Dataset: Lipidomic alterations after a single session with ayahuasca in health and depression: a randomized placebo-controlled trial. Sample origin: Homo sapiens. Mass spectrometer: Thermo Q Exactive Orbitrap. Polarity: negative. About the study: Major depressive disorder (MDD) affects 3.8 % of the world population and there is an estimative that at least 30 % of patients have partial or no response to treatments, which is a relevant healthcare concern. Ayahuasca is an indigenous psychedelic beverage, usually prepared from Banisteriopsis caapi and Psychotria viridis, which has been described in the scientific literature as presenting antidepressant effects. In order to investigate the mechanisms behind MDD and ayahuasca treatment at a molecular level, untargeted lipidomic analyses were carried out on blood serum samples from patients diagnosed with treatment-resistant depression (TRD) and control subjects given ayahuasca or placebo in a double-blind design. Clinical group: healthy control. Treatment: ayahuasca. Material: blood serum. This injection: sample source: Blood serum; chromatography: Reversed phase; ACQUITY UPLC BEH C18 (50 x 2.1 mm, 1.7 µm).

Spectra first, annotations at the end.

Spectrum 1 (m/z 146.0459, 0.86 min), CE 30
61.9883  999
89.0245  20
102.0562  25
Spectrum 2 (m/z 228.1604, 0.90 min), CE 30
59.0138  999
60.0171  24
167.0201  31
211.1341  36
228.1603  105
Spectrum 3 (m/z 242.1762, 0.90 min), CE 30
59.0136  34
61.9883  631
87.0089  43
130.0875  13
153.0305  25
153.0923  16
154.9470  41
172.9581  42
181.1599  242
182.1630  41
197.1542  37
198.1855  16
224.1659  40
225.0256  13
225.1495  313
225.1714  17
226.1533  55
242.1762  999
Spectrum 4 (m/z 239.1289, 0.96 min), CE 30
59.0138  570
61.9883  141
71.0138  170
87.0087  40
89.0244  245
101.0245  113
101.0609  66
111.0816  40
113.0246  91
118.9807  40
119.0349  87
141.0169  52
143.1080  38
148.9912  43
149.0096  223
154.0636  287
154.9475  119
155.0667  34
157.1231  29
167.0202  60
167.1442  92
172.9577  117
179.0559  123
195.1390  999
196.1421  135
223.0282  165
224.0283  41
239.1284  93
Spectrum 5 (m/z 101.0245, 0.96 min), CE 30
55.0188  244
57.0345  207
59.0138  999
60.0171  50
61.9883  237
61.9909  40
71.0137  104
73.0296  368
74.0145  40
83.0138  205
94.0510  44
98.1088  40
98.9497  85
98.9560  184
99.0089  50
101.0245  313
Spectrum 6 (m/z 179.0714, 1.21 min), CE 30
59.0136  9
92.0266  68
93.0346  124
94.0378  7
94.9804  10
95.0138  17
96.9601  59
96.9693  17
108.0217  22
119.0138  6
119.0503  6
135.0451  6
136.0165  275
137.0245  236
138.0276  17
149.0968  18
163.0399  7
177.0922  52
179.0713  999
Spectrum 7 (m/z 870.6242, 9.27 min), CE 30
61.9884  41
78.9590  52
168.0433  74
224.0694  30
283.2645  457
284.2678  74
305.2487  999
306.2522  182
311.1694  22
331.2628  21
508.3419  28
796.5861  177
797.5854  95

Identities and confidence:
1 (146.0459): The ion is C5H8NO4-.
2 (228.1604): Ion C12H22NO3-, likely [M-H]- of C12H23NO3; structure open.
Annotated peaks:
- 59.0138 C2H3O2-
- 228.1603 C12H22NO3- (precursor)
3 (242.1762): The ion is C13H24NO3-.
Annotated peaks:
- 59.0136 C2H3O2-
- 87.0089 C3H3O3-
- 181.1599 C12H21O- (CH3NO2 lost)
- 197.1542 C12H21O2- (CH3NO lost)
- 224.1659 C13H22NO2- (H2O lost)
- 225.1495 C13H21O3- (NH3 lost)
- 242.1762 C13H24NO3- (precursor)
4 (239.1289): The ion is C13H19O4-.
Annotated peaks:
- 59.0138 C2H3O2-
- 71.0138 C3H3O2-
- 89.0244 C3H5O3-
- 101.0245 C4H5O3-
- 101.0609 C5H9O2-
- 113.0246 C5H5O3-
- 119.0349 C4H7O4-
- 154.0636 C8H10O3-•
- 167.1442 C11H19O- (C2O3 lost)
- 195.1390 C12H19O2- (CO2 lost)
- 239.1284 C13H19O4- (precursor)
5 (101.0245): The ion is C4H5O3-.
Annotated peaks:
- 55.0188 C3H3O- (CH2O2 lost)
- 57.0345 C3H5O- (CO2 lost)
- 59.0138 C2H3O2- (C2H2O lost)
- 71.0137 C3H3O2- (CH2O lost)
- 73.0296 C3H5O2- (CO lost)
- 83.0138 C4H3O2- (H2O lost)
- 101.0245 C4H5O3- (precursor)
6 (179.0714): Propylparaben, C10H12O3, [M-H]-, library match (level 2). SMILES CCCOC(=O)c1ccc(O)cc1 The isomer Ethyl 2-methoxybenzoate (CCOC(=O)c1ccccc1OC) fits about as well. (Benzene and substituted derivatives).
Annotated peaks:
- 92.0266 C6H4O-•
- 93.0346 C6H5O- (C4H6O2 lost)
- 95.0138 C5H3O2- (C5H8O lost)
- 136.0165 C7H4O3-•
- 137.0245 C7H5O3- (C3H6 lost)
- 179.0713 C10H11O3- (precursor)
7 (870.6242): phosphatidylcholine; PC 18:0_20:3; C46H86NO8P; [M+CH3COO]-.
Annotated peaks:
- 78.9590 O3P-
- 168.0433 C4H11NO4P-
- 283.2645 C18H35O2-
- 305.2487 C20H33O2-
- 796.5861 C45H83NO8P- (C3H6O2 lost)
